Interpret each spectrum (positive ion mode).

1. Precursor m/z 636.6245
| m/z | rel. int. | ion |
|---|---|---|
| 238.2647 | 43 |  |
| 250.2484 | 75 |  |
| 264.2694 | 393 | C18H34N+ |
| 282.2810 | 59 | C18H36NO+ |
| 600.5927 | 103 |  |
| 601.5011 | 23 |  |
| 601.5616 | 68 |  |
| 618.6146 | 999 | C41H80NO2+ (H2O lost) |
| 619.6311 | 23 |  |
| 636.6167 | 299 |  |
Assignment: Lipid: Cer 18:1;O2/23:0 (C41H81NO3, [M+H]+). RT = 528 s

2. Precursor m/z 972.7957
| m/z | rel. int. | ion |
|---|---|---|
| 203.1801 | 11 | C15H23+ |
| 269.2261 | 11 | C20H29+ |
| 287.2375 | 11 | C20H31O+ |
| 311.2369 | 9 | C22H31O+ |
| 341.3037 | 33 | C21H41O3+ |
| 627.5319 | 183 | C41H71O4+ |
| 651.5319 | 155 | C43H71O4+ |
| 671.5020 | 52 | C45H67O4+ |
| 955.7693 | 42 | C63H103O6+ (NH3 lost) |
| 972.7980 | 999 | C63H106NO6+ (precursor) |
Assignment: [M+NH4]+ of TG 60:10, C63H102O6 (rule-based lipid annotation). RT = 623 s

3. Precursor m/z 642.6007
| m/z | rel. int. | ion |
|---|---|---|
| 313.2732 | 22 |  |
| 341.3051 | 223 | C21H41O3+ |
| 369.3379 | 30 |  |
| 607.5618 | 999 | C39H75O4+ (H2O + NH3 lost) |
| 625.5759 | 30 |  |
| 642.5992 | 110 | C39H80NO5+ (precursor) |
Assignment: DG 18:0_18:0, C39H76O5, [M+NH4]+; diacylglycerol by its class-specific fragments. Branching and the place of the chain on the backbone are not determined. RT = 536 s

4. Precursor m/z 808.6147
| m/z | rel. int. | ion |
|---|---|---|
| 335.3329 | 19 | C23H43O+ |
| 340.3542 | 10 |  |
| 389.3050 | 234 | C25H41O3+ |
| 392.2871 | 21 |  |
| 417.3348 | 42 | C27H45O3+ |
| 420.3220 | 104 | C22H47NO4P+ |
| 667.6036 | 59 | C45H79O3+ |
| 668.5305 | 38 |  |
| 790.6302 | 11 |  |
| 808.6169 | 999 | C47H87NO7P+ (precursor) |
Assignment: The ion is C47H87NO7P+. RT = 488 s

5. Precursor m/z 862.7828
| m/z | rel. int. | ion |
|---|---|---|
| 549.4844 | 14 | C35H65O4+ |
| 561.4853 | 24 | C36H65O4+ |
| 563.5005 | 217 | C36H67O4+ |
| 565.5152 | 82 | C36H69O4+ |
| 575.5002 | 110 | C37H67O4+ |
| 577.5154 | 127 | C37H69O4+ |
| 589.5160 | 171 | C38H69O4+ |
| 591.5315 | 102 | C38H71O4+ |
| 603.5312 | 68 | C39H71O4+ |
| 862.7795 | 999 | C54H104NO6+ (precursor) |
Assignment: [M+NH4]+ of TG 51:2, C54H100O6 (rule-based lipid annotation). RT = 636 s

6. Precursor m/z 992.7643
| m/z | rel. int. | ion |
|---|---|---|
| 217.0128 | 18 |  |
| 385.2831 | 26 |  |
| 647.4974 | 93 |  |
| 671.4973 | 113 |  |
| 797.6606 | 25 |  |
| 798.6670 | 348 |  |
| 798.7823 | 73 |  |
| 828.5621 | 52 |  |
| 975.7372 | 36 | C65H99O6+ (NH3 lost) |
| 992.7641 | 999 | C65H102NO6+ (precursor) |
Assignment: The ion is C65H102NO6+. RT = 595 s

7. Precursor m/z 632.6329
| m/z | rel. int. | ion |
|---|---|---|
| 264.2670 | 345 | C18H34N+ |
| 282.2824 | 81 |  |
| 368.3842 | 8 |  |
| 602.6245 | 30 | C41H80NO+ (CH2O lost) |
| 614.6212 | 60 | C42H80NO+ (H2O lost) |
| 632.6296 | 999 | C42H82NO2+ (precursor) |
Assignment: The ion is C42H82NO2+. Class: Sphingolipids. RT = 540 s

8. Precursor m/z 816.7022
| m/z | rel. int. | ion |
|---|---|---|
| 519.4263 | 111 | C32H57NO4+• |
| 545.4396 | 66 | C34H59NO4+• |
| 545.4610 | 61 |  |
| 573.4919 | 106 |  |
| 599.4962 | 39 |  |
| 631.5640 | 30 | C41H75O4+ |
| 773.5001 | 34 |  |
| 783.5276 | 45 |  |
| 799.6762 | 66 | C51H91O6+ (NH3 lost) |
| 816.6938 | 999 |  |
Assignment: Precursor ion composition C51H94NO6+; no structure assigned. RT = 584 s

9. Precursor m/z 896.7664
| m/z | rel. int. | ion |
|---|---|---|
| 239.2361 | 14 |  |
| 293.2268 | 20 |  |
| 311.2361 | 41 | C22H31O+ |
| 313.2736 | 29 | C19H37O3+ |
| 551.5011 | 647 | C35H67O4+ |
| 623.5012 | 282 | C41H67O4+ |
| 879.7354 | 91 |  |
| 896.7640 | 999 | C57H102NO6+ (precursor) |
Assignment: [M+NH4]+ of TG 54:6, C57H98O6 (rule-based lipid annotation). RT = 620 s

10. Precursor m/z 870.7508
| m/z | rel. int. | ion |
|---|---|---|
| 565.8031 | 46 |  |
| 571.4667 | 30 |  |
| 573.4832 | 182 |  |
| 575.4998 | 149 | C37H67O4+ |
| 597.4822 | 148 |  |
| 599.4980 | 83 |  |
| 601.5214 | 24 | C39H69O4+ |
| 613.8873 | 20 |  |
| 853.7203 | 91 |  |
| 870.7462 | 999 | C55H100NO6+ (precursor) |
Assignment: Precursor ion composition C55H100NO6+; no structure assigned. RT = 607 s

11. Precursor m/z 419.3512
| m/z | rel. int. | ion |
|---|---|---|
| 71.0864 | 64 | C5H11+ |
| 107.0489 | 999 | C7H7O+ |
| 121.0658 | 117 | C8H9O+ |
| 149.0228 | 116 |  |
| 149.0598 | 625 | C9H9O2+ |
| 167.0705 | 184 | C9H11O3+ |
| 195.0393 | 100 |  |
| 216.9505 | 56 |  |
| 402.3491 | 76 |  |
| 419.3522 | 615 | C27H47O3+ (precursor) |
Assignment: The ion is C27H47O3+. Class: Fatty Acyls. May be an in-source fragment. RT = 494 s

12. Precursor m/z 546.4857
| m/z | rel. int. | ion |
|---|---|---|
| 147.0449 | 94 | C9H7O2+ |
| 165.0547 | 157 | C9H9O3+ |
| 203.1057 | 68 | C13H15O2+ |
| 221.1168 | 180 | C13H17O3+ |
| 259.1672 | 258 | C17H23O2+ |
| 277.1821 | 36 |  |
| 473.3955 | 52 | C31H53O3+ (C4H11N lost) |
| 529.4595 | 999 | C35H61O3+ (NH3 lost) |
| 546.4838 | 57 | C35H64NO3+ (precursor) |
Assignment: The ion is C35H64NO3+. RT = 509 s

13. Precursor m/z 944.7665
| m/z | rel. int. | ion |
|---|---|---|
| 203.1806 | 15 | C15H23+ |
| 313.2707 | 38 |  |
| 599.5006 | 152 | C39H67O4+ |
| 623.5061 | 166 |  |
| 645.5098 | 18 | C40H69O6+ |
| 671.4874 | 13 |  |
| 671.5095 | 25 | C41H69NO6+• |
| 927.7064 | 18 |  |
| 927.7413 | 18 | C61H99O6+ (NH3 lost) |
| 944.7648 | 999 | C61H102NO6+ (precursor) |
Assignment: The ion is C61H102NO6+. RT = 610 s

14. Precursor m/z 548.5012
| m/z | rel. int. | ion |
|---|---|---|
| 107.0506 | 310 |  |
| 149.0602 | 878 | C9H9O2+ |
| 163.1124 | 281 | C11H15O+ |
| 167.0707 | 690 | C9H11O3+ |
| 205.1224 | 202 | C13H17O2+ |
| 219.1745 | 188 | C15H23O+ |
| 419.3501 | 999 | C27H47O3+ |
| 475.4120 | 703 | C31H55O3+ (C4H11N lost) |
| 531.4749 | 331 | C35H63O3+ (NH3 lost) |
| 548.5004 | 420 | C35H66NO3+ (precursor) |
Assignment: The ion is C35H66NO3+. RT = 494 s

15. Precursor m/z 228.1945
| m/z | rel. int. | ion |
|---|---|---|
| 55.0577 | 138 |  |
| 67.0569 | 167 |  |
| 81.0710 | 221 | C6H9+ |
| 95.0857 | 326 | C7H11+ |
| 109.1019 | 207 | C8H13+ |
| 149.0603 | 110 |  |
| 175.1481 | 423 | C13H19+ (2 H2O + NH3 lost) |
| 193.1573 | 361 | C13H21O+ (H2O + NH3 lost) |
| 211.1698 | 240 | C13H23O2+ (NH3 lost) |
| 228.1961 | 999 | C13H26NO2+ (precursor) |
Assignment: The ion is C13H26NO2+. RT = 1103 s

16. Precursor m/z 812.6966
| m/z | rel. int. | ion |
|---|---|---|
| 252.2702 | 21 |  |
| 264.2669 | 205 | C18H34N+ |
| 282.2802 | 23 |  |
| 602.6190 | 23 |  |
| 614.6194 | 131 | C42H80NO+ |
| 627.5294 | 232 |  |
| 632.6305 | 417 | C42H82NO2+ |
| 650.6428 | 60 | C42H84NO3+ |
| 794.6813 | 999 | C48H92NO7+ (H2O lost) |
| 812.6907 | 471 | C48H94NO8+ (precursor) |
Assignment: Ion C48H94NO8+, likely [M+H]+ of C48H93NO8; structure open. Class: Sphingolipids. RT = 507 s

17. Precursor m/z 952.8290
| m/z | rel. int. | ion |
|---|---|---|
| 614.8938 | 129 |  |
| 615.8958 | 161 |  |
| 631.5630 | 77 | C41H75O4+ |
| 645.9504 | 87 |  |
| 646.9498 | 238 |  |
| 647.9540 | 304 |  |
| 651.5311 | 93 | C43H71O4+ |
| 679.5638 | 62 | C45H75O4+ |
| 863.5620 | 63 |  |
| 952.8264 | 999 | C61H110NO6+ (precursor) |
Assignment: [M+NH4]+ of TG 58:6, C61H106O6 (rule-based lipid annotation). RT = 643 s

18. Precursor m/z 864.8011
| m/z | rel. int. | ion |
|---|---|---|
| 551.4903 | 41 |  |
| 563.4996 | 106 | C36H67O4+ |
| 565.5165 | 164 | C36H69O4+ |
| 577.5121 | 132 |  |
| 579.5290 | 99 |  |
| 591.5302 | 189 | C38H71O4+ |
| 593.5493 | 105 | C38H73O4+ |
| 605.5418 | 66 | C38H71NO4+• |
| 853.8411 | 121 |  |
| 864.7939 | 999 | C54H106NO6+ (precursor) |
Assignment: The ion is C54H106NO6+. RT = 648 s

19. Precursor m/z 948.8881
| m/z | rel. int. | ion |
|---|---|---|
| 549.4849 | 89 | C35H65O4+ |
| 563.4988 | 49 |  |
| 649.6107 | 80 | C42H81O4+ |
| 661.6102 | 44 | C43H81O4+ |
| 663.6307 | 58 | C43H83O4+ |
| 675.6219 | 139 |  |
| 677.6400 | 261 | C44H85O4+ |
| 689.6425 | 49 | C45H85O4+ |
| 881.8799 | 87 |  |
| 948.8884 | 999 | C60H118NO6+ (precursor) |
Assignment: The ion is C60H118NO6+. Class: Glycerolipids. RT = 693 s

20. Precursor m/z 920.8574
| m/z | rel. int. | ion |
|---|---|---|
| 521.4535 | 48 | C33H61O4+ |
| 535.4728 | 60 | C34H63O4+ |
| 549.4948 | 34 |  |
| 647.5946 | 103 | C42H79O4+ |
| 649.6107 | 232 | C42H81O4+ |
| 661.6116 | 79 | C43H81O4+ |
| 663.6309 | 67 | C43H83O4+ |
| 675.6295 | 92 | C44H83O4+ |
| 677.6366 | 79 |  |
| 920.8573 | 999 | C58H114NO6+ (precursor) |
Assignment: [M+NH4]+ of TG 55:1, C58H110O6 (rule-based lipid annotation). RT = 680 s

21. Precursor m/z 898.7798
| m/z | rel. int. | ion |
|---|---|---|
| 551.5003 | 34 | C35H67O4+ |
| 552.5027 | 92 |  |
| 553.5056 | 70 |  |
| 599.4994 | 245 | C39H67O4+ |
| 601.5149 | 333 | C39H69O4+ |
| 603.5294 | 36 |  |
| 624.5031 | 31 |  |
| 625.5059 | 45 | C40H67NO4+• |
| 881.7499 | 142 |  |
| 898.7761 | 999 | C57H104NO6+ (precursor) |
Assignment: Level 4: C57H104NO6+. RT = 620 s

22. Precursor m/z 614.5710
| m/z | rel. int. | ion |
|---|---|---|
| 313.2734 | 215 | C19H37O3+ |
| 327.2896 | 23 |  |
| 341.3053 | 202 | C21H41O3+ |
| 579.5311 | 999 | C37H71O4+ (H2O + NH3 lost) |
| 597.5471 | 44 | C37H73O5+ (NH3 lost) |
| 614.5703 | 152 | C37H76NO5+ (precursor) |
Assignment: Level 3: DG 16:0_18:0 | C37H72O5 | [M+NH4]+. RT = 510 s

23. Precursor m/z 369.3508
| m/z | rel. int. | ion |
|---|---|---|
| 133.1017 | 45 | C10H13+ |
| 135.1174 | 87 | C10H15+ |
| 147.1171 | 140 | C11H15+ |
| 149.1329 | 51 | C11H17+ |
| 161.1326 | 168 | C12H17+ |
| 175.1478 | 70 | C13H19+ |
| 215.1796 | 53 | C16H23+ |
| 243.2101 | 47 | C18H27+ |
| 259.2422 | 41 | C19H31+ |
| 369.3510 | 999 | C27H45+ (precursor) |
Assignment: The ion is C27H45+. Class: Steroids and steroid derivatives. RT = 673 s

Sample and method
Organism or sample type: Mus musculus
Sample metadata: material: Retina; genotype: db/m control; method: positive ion mode; health: control
Title: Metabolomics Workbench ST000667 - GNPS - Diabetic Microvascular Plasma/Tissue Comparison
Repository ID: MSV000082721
